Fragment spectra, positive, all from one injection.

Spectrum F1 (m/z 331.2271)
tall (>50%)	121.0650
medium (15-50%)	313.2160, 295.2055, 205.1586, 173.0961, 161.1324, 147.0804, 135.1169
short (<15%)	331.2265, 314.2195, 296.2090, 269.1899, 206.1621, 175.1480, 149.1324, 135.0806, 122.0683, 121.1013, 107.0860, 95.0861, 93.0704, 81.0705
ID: Level 3: related to the [M+H]+ ion of Boldenone, CC12C=CC(=O)C=C1CCC1C2CCC2(C)C(O)CCC12, with +C2H4O (+44.0262 Da). That gives C21H30O3 ([M+H]+). Treat the relationship as a lead only. Elutes at 3.5 min.
Peak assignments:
- m/z 81.0705 C6H9+
- m/z 93.0704 C7H9+
- m/z 95.0861 C7H11+
- m/z 107.0860 C8H11+
- m/z 121.0650 C8H9O+
- m/z 121.1013 C9H13+
- m/z 135.0806 C9H11O+
- m/z 135.1169 C10H15+
- m/z 147.0804 C10H11O+
- m/z 149.1324 C11H17+
- m/z 161.1324 C12H17+
- m/z 173.0961 C12H13O+
- m/z 205.1586 C14H21O+
- m/z 269.1899 C19H25O+ (loss of C2H6O2)
- m/z 295.2055 C21H27O+ (loss of 2 H2O)
- m/z 313.2160 C21H29O2+ (loss of H2O)
- m/z 331.2265 precursor

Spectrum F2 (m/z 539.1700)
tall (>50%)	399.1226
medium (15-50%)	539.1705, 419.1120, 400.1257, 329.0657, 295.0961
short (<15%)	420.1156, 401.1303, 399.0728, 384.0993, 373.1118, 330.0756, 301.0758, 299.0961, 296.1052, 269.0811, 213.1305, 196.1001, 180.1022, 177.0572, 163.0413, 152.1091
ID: No confident match or formula. Elutes at 3.5 min.

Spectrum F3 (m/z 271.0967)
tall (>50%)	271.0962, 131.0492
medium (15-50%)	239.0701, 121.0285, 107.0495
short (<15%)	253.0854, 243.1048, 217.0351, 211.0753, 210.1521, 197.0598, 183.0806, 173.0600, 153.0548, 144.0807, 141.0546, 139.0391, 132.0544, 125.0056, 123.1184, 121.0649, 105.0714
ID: Ion formula C16H15O4+; adduct and structure open. Confidence 1.00. Elutes at 3.5 min.
Peak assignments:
- m/z 107.0495 C7H7O+
- m/z 121.0285 C7H5O2+
- m/z 121.0649 C8H9O+
- m/z 131.0492 C9H7O+
- m/z 139.0391 C7H7O3+
- m/z 141.0546 C7H9O3+
- m/z 153.0548 C8H9O3+
- m/z 173.0600 C11H9O2+ (loss of C5H6O2)
- m/z 183.0806 C13H11O+ (loss of C3H4O3)
- m/z 197.0598 C13H9O2+ (loss of C3H6O2)
- m/z 211.0753 C14H11O2+ (loss of C2H4O2)
- m/z 239.0701 C15H11O3+ (loss of CH4O)
- m/z 271.0962 precursor

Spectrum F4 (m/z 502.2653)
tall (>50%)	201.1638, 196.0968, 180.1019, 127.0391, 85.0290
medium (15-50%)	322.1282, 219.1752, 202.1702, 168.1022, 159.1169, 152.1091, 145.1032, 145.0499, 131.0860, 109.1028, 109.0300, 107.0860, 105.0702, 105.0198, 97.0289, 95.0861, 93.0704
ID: Ion formula C24H40NO10+; adduct and structure open. Confidence 1.00. Elutes at 3.5 min.
Peak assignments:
- m/z 85.0290 C4H5O2+
- m/z 93.0704 C7H9+
- m/z 95.0861 C7H11+
- m/z 97.0289 C5H5O2+
- m/z 105.0702 C8H9+
- m/z 107.0860 C8H11+
- m/z 127.0391 C6H7O3+
- m/z 131.0860 C10H11+
- m/z 145.0499 C6H9O4+
- m/z 159.1169 C12H15+
- m/z 168.1022 C9H14NO2+
- m/z 180.1019 C10H14NO2+
- m/z 196.0968 C10H14NO3+
- m/z 201.1638 C15H21+
- m/z 219.1752 C15H23O+

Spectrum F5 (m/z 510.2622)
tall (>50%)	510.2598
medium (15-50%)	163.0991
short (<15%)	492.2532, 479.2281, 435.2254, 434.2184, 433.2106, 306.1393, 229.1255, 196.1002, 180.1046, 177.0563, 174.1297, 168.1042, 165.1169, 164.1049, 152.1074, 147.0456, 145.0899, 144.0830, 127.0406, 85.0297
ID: Not annotated. Elutes at 3.5 min.

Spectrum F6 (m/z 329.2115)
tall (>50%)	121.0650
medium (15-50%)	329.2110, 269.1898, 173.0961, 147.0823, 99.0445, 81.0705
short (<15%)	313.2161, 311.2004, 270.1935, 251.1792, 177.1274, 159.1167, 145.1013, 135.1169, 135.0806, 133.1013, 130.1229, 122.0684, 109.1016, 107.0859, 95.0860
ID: Ion formula C21H29O3+; adduct and structure open. Confidence 1.00. Elutes at 3.5 min.
Peak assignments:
- m/z 81.0705 C6H9+
- m/z 95.0860 C7H11+
- m/z 99.0445 C5H7O2+
- m/z 107.0859 C8H11+
- m/z 109.1016 C8H13+
- m/z 121.0650 C8H9O+
- m/z 133.1013 C10H13+
- m/z 135.0806 C9H11O+
- m/z 135.1169 C10H15+
- m/z 145.1013 C11H13+
- m/z 159.1167 C12H15+
- m/z 173.0961 C12H13O+
- m/z 177.1274 C12H17O+
- m/z 251.1792 C19H23+ (loss of C2H6O3)
- m/z 269.1898 C19H25O+ (loss of C2H4O2)
- m/z 311.2004 C21H27O2+ (loss of H2O)
- m/z 329.2110 precursor

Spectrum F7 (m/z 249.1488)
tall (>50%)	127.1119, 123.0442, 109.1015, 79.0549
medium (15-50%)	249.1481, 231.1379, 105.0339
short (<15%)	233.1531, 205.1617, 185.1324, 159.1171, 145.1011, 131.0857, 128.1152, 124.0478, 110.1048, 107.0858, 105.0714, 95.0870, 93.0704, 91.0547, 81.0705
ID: Ion formula C15H21O3+; adduct and structure open. Confidence 1.00. Elutes at 3.5 min.
Peak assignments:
- m/z 79.0549 C6H7+
- m/z 81.0705 C6H9+
- m/z 91.0547 C7H7+
- m/z 93.0704 C7H9+
- m/z 105.0339 C7H5O+
- m/z 107.0858 C8H11+
- m/z 109.1015 C8H13+
- m/z 123.0442 C7H7O2+
- m/z 127.1119 C8H15O+
- m/z 131.0857 C10H11+
- m/z 145.1011 C11H13+
- m/z 159.1171 C12H15+ (loss of C3H6O3)
- m/z 185.1324 C14H17+ (loss of CH2O2 + H2O)
- m/z 231.1379 C15H19O2+ (loss of H2O)
- m/z 249.1481 precursor

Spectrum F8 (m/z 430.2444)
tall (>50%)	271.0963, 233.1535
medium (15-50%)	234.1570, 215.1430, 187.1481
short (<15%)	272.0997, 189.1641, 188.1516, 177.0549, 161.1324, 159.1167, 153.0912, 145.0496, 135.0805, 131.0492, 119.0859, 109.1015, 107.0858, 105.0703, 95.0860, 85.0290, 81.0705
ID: Likely formula C21H32O8 ([M+NH4]+, ion C21H36NO8+). Likely class: Prenol lipids. Confidence 0.93. Elutes at 3.5 min.
Peak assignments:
- m/z 81.0705 C6H9+
- m/z 85.0290 C4H5O2+
- m/z 95.0860 C7H11+
- m/z 105.0703 C8H9+
- m/z 107.0858 C8H11+
- m/z 109.1015 C8H13+
- m/z 119.0859 C9H11+
- m/z 131.0492 C9H7O+
- m/z 135.0805 C9H11O+
- m/z 145.0496 C6H9O4+
- m/z 153.0912 C9H13O2+
- m/z 159.1167 C12H15+
- m/z 161.1324 C12H17+
- m/z 177.0549 C10H9O3+
- m/z 187.1481 C14H19+
- m/z 189.1641 C14H21+
- m/z 215.1430 C15H19O+
- m/z 233.1535 C15H21O2+

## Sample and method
Organism or sample type: Zea mays
Mass spectrometer: Q-Exactive
Method: Q-Exactive LC-MS/MS
Health: infected
Project: 3D-Maize I
Accession: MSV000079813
